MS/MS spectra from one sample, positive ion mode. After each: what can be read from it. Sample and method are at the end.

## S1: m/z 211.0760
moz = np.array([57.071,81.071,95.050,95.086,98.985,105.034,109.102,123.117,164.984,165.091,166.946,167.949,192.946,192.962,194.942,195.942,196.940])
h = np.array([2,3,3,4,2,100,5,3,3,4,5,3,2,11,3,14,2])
label = ["","","","","","C7H5O+","","","","","","","","","","",""]
Interpretation: Composition C14H11O2+; not identified further. Estimated probability 0.93. tR 290 s.
Chance of each structure for C14H10O2 [M+H]+: Benzil, O=C(C(=O)c1ccccc1)c1ccccc1: 26%; not listed: 74%

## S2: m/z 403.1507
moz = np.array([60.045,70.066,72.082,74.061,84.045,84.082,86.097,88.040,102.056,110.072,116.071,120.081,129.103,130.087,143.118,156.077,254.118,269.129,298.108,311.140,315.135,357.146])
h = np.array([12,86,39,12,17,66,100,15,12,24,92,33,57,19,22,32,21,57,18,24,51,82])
label = ["C2H6NO+","C4H8N+","C4H10N+","C3H8NO+","C4H6NO+","C5H10N+","C5H12N+","C3H6NO2+","C4H8NO2+","","C5H10NO2+","C8H10N+","C6H13N2O+","C6H12NO2+","C7H15N2O+","","C16H16NO2+","C16H17N2O2+","C17H16NO4+","C18H19N2O3+","C17H19N2O4+","C19H21N2O5+"]
Interpretation: Likely formula C20H22N2O7 ([M+H]+, ion C20H23N2O7+). Likely class: Carboxylic acids and derivatives. Estimated probability 0.92. tR 509 s.

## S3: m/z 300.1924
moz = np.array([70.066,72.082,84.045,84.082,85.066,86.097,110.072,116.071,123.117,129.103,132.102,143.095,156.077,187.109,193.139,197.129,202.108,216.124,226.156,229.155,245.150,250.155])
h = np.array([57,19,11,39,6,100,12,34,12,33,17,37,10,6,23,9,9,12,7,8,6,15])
label = ["C4H8N+","C4H10N+","C4H6NO+","C5H10N+","C5H9O+","C5H12N+","C5H8N3+","C5H10NO2+","C9H15+","C6H13N2O+","C6H14NO2+","","C6H10N3O2+","C8H15N2O3+","","C10H17N2O2+","C9H16NO4+","C10H18NO4+","C11H20N3O2+","C11H21N2O3+","C11H21N2O4+","C13H20N3O2+"]
Interpretation: Likely formula C14H25N3O4 ([M+H]+, ion C14H26N3O4+). Estimated probability 0.94. tR 504 s.

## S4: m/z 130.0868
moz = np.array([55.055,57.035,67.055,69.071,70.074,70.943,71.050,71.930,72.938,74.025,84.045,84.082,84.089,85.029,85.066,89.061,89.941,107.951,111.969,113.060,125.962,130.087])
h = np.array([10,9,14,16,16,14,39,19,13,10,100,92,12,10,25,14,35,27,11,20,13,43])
label = ["C4H7+","C3H5O+","C5H7+","C5H9+","","","C4H7O+","","","C2H4NO2+","C4H6NO+","C5H10N+","","C4H5O2+","C5H9O+","C4H9O2+","","","","C6H9O2+","","C6H12NO2+ precursor"]
Interpretation: Composition C6H12NO2+; not identified further. Estimated probability 0.99. tR 170 s.

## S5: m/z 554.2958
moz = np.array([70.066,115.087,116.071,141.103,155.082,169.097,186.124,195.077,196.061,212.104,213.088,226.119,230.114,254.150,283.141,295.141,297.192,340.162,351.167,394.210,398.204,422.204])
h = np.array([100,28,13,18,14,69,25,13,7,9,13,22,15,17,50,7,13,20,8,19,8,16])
label = ["C4H8N+","C5H11N2O+","C5H10NO2+","C7H13N2O+","C7H11N2O2+","C8H13N2O2+","C8H16N3O2+","C9H11N2O3+","C9H10NO4+","C9H14N3O3+","C9H13N2O4+","C10H16N3O3+","C9H16N3O4+","C12H20N3O3+","","","","C14H22N5O5+","C16H23N4O5+","C18H28N5O5+","C17H28N5O6+","C19H28N5O6+"]
Interpretation: Likely formula C24H39N7O8 ([M+H]+, ion C24H40N7O8+). Likely class: Polypeptides. Estimated probability 0.97. tR 456 s.

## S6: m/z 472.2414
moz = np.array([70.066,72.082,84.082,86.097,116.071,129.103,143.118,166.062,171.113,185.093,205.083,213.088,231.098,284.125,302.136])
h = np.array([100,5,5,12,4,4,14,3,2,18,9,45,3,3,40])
label = ["C4H8N+","C4H10N+","C5H10N+","C5H12N+","","C6H13N2O+","C7H15N2O+","","","C8H13N2O3+","C7H13N2O5+","C9H13N2O4+","","","C12H20N3O6+"]
Interpretation: Likely formula C20H33N5O8 ([M+H]+, ion C20H34N5O8+). Likely class: Polypeptides. Estimated probability 0.98. tR 510 s.

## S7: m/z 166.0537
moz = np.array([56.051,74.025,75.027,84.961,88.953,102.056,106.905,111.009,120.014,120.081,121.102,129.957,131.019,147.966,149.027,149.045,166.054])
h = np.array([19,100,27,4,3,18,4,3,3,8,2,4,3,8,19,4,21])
label = ["C3H6N+","C2H4NO2+","","","","C4H8NO2+","","","","","","","","","C5H9O3S+","","C5H12NO3S+ precursor"]
Interpretation: Likely formula C5H11NO3S ([M+H]+, ion C5H12NO3S+). Estimated probability 0.99. tR 89 s.
Chance of each structure for C5H11NO3S [M+H]+: Methionine sulfoxide, C[S+]([O-])CCC(N)C(=O)O: 45%; not listed: 55%

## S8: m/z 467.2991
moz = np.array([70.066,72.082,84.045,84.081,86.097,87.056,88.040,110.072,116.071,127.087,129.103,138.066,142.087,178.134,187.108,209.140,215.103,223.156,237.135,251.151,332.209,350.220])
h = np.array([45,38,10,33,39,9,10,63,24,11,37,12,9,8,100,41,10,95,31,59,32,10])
label = ["C4H8N+","C4H10N+","C4H6NO+","C5H10N+","C5H12N+","C3H7N2O+","C3H6NO2+","C5H8N3+","C5H10NO2+","C6H11N2O+","C6H13N2O+","C6H8N3O+","C7H12NO2+","C10H16N3+","C8H15N2O3+","","C9H15N2O4+","","C11H17N4O2+","C12H19N4O2+","C17H26N5O2+","C17H28N5O3+"]
Interpretation: Likely formula C22H38N6O5 ([M+H]+, ion C22H39N6O5+). Likely class: Polypeptides. Estimated probability 0.94. tR 466 s.

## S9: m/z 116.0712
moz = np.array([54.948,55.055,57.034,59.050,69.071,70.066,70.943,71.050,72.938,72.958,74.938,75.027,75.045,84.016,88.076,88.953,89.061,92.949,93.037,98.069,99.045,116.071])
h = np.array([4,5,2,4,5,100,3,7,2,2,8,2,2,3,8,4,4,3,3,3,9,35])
label = ["","C4H7+","","","","C4H8N+","","C4H7O+","","","","","","","C4H10NO+","","","","","","C5H7O2+","C5H10NO2+ precursor"]
Interpretation: Composition C5H10NO2+; not identified further. Possibly formed in the source. Estimated probability 1.00. tR 71 s.

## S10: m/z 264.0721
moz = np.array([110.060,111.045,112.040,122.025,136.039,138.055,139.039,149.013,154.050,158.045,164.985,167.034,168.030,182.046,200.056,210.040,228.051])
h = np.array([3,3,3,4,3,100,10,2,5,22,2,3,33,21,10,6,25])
label = ["","","","","","C7H8NO2+","C7H7O3+","","C7H8NO3+","C6H8NO4+","","","C7H6NO4+","C8H8NO4+","C8H10NO5+","C9H8NO5+","C9H10NO6+"]
Interpretation: Composition C9H14NO8+; not identified further. Likely class: Carboxylic acids and derivatives. Estimated probability 0.99. tR 46 s.

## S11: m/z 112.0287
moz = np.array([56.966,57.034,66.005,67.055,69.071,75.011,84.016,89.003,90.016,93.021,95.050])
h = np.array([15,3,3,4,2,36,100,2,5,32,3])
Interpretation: Unknown. tR 53 s.

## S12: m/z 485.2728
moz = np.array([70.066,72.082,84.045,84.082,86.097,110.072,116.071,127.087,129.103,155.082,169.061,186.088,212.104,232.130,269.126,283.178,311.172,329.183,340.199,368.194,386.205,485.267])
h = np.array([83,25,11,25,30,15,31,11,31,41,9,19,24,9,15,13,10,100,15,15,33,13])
label = ["C4H8N+","C4H10N+","C4H6NO+","C5H10N+","C5H12N+","C5H8N3+","C5H10NO2+","C6H11N2O+","C6H13N2O+","C7H11N2O2+","C7H9N2O3+","C7H12N3O3+","C9H14N3O3+","C9H18N3O4+","C11H17N4O4+","","C14H23N4O4+","C14H25N4O5+","C15H26N5O4+","C16H26N5O5+","C16H28N5O6+",""]
Interpretation: Likely formula C21H36N6O7 ([M+H]+, ion C21H37N6O7+). Likely class: Polypeptides. Estimated probability 0.96. tR 496 s.

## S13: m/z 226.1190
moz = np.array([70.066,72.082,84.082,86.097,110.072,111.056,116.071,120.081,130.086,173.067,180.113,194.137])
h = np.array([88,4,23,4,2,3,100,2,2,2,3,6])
label = ["C4H8N+","","C5H10N+","C5H12N+","","","C5H10NO2+","","","","",""]
Interpretation: Likely formula C10H15N3O3 ([M+H]+, ion C10H16N3O3+). Likely class: Carboxylic acids and derivatives. Estimated probability 0.84. tR 496 s.

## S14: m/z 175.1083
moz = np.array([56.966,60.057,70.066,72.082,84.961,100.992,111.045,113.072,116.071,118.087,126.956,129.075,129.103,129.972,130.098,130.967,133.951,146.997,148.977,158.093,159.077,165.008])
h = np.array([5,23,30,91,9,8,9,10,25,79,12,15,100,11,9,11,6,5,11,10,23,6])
label = ["","","C4H8N+","C4H10N+","","","C6H7O2+","C5H9N2O+","C5H10NO2+","C5H12NO2+","","","C6H13N2O+","","","","","","","","C6H11N2O3+",""]
Interpretation: Likely formula C7H14N2O3 ([M+H]+, ion C7H15N2O3+). Likely class: Carboxylic acids and derivatives. Estimated probability 0.93. tR 88 s.
Chance of each structure for C7H14N2O3 [M+H]+: Gly-Val, CC(C)C(NC(=O)CN)C(=O)O: 47%; not listed: 53%

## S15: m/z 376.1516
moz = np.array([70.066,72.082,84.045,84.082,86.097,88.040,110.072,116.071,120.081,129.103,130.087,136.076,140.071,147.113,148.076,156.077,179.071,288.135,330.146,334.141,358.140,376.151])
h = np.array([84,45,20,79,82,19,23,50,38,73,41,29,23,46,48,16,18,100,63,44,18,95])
label = ["C4H8N+","C4H10N+","C4H6NO+","C5H10N+","C5H12N+","C3H6NO2+","C5H8N3+","C5H10NO2+","C8H10N+","C6H13N2O+","C6H12NO2+","C8H10NO+","C7H10NO2+","C6H15N2O2+","C9H10NO+","C6H10N3O2+","C10H11O3+","C15H18N3O3+","C17H20N3O4+","C16H20N3O5+","C18H20N3O5+","C18H22N3O6+ precursor"]
Interpretation: Likely formula C18H21N3O6 ([M+H]+, ion C18H22N3O6+). Likely class: Carboxylic acids and derivatives. Estimated probability 0.83. tR 506 s.

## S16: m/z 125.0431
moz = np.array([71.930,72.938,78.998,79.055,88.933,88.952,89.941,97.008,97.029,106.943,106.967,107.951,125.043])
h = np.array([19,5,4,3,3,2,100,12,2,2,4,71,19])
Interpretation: Unassigned. tR 118 s.

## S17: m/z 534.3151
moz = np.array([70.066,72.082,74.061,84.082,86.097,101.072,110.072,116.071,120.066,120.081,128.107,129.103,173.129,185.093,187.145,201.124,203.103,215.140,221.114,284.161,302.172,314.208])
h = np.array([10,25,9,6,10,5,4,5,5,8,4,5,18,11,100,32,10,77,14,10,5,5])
label = ["C4H8N+","C4H10N+","C3H8NO+","C5H10N+","C5H12N+","C4H9N2O+","","C5H10NO2+","C4H10NO3+","C8H10N+","C7H14NO+","C6H13N2O+","C8H17N2O2+","C8H13N2O3+","C9H19N2O2+","C9H17N2O3+","C8H15N2O4+","C10H19N2O3+","C8H17N2O5+","C13H22N3O4+","C13H24N3O5+","C15H28N3O4+"]
Interpretation: Likely formula C23H43N5O9 ([M+H]+, ion C23H44N5O9+). Likely class: Carboxylic acids and derivatives. Estimated probability 0.98. tR 492 s.

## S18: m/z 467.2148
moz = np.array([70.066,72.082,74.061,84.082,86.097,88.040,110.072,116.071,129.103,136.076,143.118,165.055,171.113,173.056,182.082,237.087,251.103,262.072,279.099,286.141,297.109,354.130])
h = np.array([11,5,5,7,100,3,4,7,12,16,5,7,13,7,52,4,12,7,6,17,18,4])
label = ["C4H8N+","C4H10N+","C3H8NO+","C5H10N+","C5H12N+","","","C5H10NO2+","C6H13N2O+","C8H10NO+","C7H15N2O+","C9H9O3+","C8H15N2O2+","C6H9N2O4+","C9H12NO3+","C11H13N2O4+","C12H15N2O4+","C13H12NO5+","C13H15N2O5+","C12H20N3O5+","C13H17N2O6+",""]
Interpretation: Likely formula C21H30N4O8 ([M+H]+, ion C21H31N4O8+). Estimated probability 0.99. tR 500 s.
Chance of each structure for C21H30N4O8 [M+H]+: CCC(C)C(N)C(=O)NCC(=O)NC(CC(=O)O)C(=O)NC(Cc1ccc(O)cc1)C(=O)O (in silico): 17%; not listed: 83%

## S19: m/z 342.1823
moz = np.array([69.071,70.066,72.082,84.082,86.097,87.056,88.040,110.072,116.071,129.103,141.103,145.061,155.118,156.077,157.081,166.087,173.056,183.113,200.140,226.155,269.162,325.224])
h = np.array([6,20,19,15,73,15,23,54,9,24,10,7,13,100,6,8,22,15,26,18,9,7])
label = ["C5H9+","C4H8N+","C4H10N+","C5H10N+","C5H12N+","C3H7N2O+","C3H6NO2+","C5H8N3+","C5H10NO2+","C6H13N2O+","C7H13N2O+","C5H9N2O3+","C8H15N2O+","C6H10N3O2+","","C9H12NO2+","","C9H15N2O2+","C9H18N3O2+","C11H20N3O2+","",""]
Interpretation: C19H24N3O3+ fits the precursor and fragments; [M+H]+ of C19H23N3O3. Structure not assigned. tR 480 s.

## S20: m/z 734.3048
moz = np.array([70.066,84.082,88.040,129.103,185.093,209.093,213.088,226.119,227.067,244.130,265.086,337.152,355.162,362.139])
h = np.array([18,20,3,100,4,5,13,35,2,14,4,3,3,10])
label = ["C4H8N+","C5H10N+","","C6H13N2O+","C8H13N2O3+","C10H13N2O3+","C9H13N2O4+","C10H16N3O3+","","C10H18N3O4+","","","",""]
Interpretation: Composition C29H48N7O13S+; not identified further. Estimated probability 0.95. tR 485 s.

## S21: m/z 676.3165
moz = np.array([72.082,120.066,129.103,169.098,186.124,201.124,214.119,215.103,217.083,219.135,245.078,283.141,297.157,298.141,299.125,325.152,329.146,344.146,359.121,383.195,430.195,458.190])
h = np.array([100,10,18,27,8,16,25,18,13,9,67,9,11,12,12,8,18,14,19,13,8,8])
label = ["C4H10N+","C4H10NO3+","C6H13N2O+","C8H13N2O2+","C8H16N3O2+","C9H17N2O3+","C9H16N3O3+","C9H15N2O4+","C8H13N2O5+","C9H19N2O4+","C9H13N2O6+","","","C13H20N3O5+","C13H19N2O6+","","","","","","",""]
Interpretation: Likely formula C27H45N7O13 ([M+H]+, ion C27H46N7O13+). Estimated probability 0.98. tR 486 s.

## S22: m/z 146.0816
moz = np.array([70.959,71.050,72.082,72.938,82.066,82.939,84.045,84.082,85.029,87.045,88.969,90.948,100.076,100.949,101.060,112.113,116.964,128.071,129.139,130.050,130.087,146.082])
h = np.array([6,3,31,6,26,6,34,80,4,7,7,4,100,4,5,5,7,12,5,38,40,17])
label = ["","","C4H10N+","","C5H8N+","","C4H6NO+","C5H10N+","","C4H7O2+","","","C5H10NO+","","C5H9O2+","","","C6H10NO2+","","C5H8NO3+","","C6H12NO3+ precursor"]
Interpretation: Likely formula C6H11NO3 ([M+H]+, ion C6H12NO3+). Likely class: Carboxylic acids and derivatives. Estimated probability 0.92. tR 19 s.

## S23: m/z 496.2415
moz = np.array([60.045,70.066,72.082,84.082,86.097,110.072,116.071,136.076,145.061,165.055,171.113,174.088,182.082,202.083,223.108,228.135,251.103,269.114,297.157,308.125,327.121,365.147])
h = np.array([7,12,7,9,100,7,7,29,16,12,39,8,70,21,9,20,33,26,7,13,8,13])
label = ["C2H6NO+","C4H8N+","C4H10N+","C5H10N+","C5H12N+","C5H8N3+","C5H10NO2+","C8H10NO+","C5H9N2O3+","C9H9O3+","C8H15N2O2+","C6H12N3O3+","C9H12NO3+","C7H12N3O4+","C11H15N2O3+","C10H18N3O3+","C12H15N2O4+","C12H17N2O5+","","C14H18N3O5+","C14H19N2O7+","C16H21N4O6+"]
Interpretation: Likely formula C22H33N5O8 ([M+H]+, ion C22H34N5O8+). Likely class: Polypeptides. Estimated probability 0.99. tR 482 s.
Chance of each structure for C22H33N5O8 [M+H]+: CCC(C)C(N)C(=O)NCC(=O)NCC(=O)NC(CO)C(=O)NC(Cc1ccc(O)cc1)C(=O)O (in silico): 11%; not listed: 89%

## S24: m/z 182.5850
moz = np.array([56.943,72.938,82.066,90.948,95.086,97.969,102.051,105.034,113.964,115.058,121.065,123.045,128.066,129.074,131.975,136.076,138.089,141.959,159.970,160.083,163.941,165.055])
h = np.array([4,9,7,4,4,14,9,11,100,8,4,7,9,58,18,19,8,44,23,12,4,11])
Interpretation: No confident match or formula. tR 459 s.

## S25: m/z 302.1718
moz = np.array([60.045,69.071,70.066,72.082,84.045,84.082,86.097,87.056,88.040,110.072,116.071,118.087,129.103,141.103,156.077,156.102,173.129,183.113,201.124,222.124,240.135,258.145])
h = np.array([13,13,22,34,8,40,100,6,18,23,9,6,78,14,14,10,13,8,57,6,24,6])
label = ["C2H6NO+","C5H9+","C4H8N+","C4H10N+","C4H6NO+","C5H10N+","C5H12N+","C3H7N2O+","C3H6NO2+","C5H8N3+","C5H10NO2+","C5H12NO2+","C6H13N2O+","C7H13N2O+","C6H10N3O2+","C8H14NO2+","C8H17N2O2+","C9H15N2O2+","C9H17N2O3+","C11H16N3O2+","C11H18N3O3+","C11H20N3O4+"]
Interpretation: Composition C13H24N3O5+; not identified further. Estimated probability 0.99. tR 462 s.

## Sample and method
Organism or sample type: Mus musculus
Mass spectrometer: Q-Exactive
Study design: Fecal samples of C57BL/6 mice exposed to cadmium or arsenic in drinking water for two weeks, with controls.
Medium: drinking water
Method: nanoLC Q-Exactive positive DDA
Strain: C57BL/6
Time: 2 weeks exposure
Material: feces
Project: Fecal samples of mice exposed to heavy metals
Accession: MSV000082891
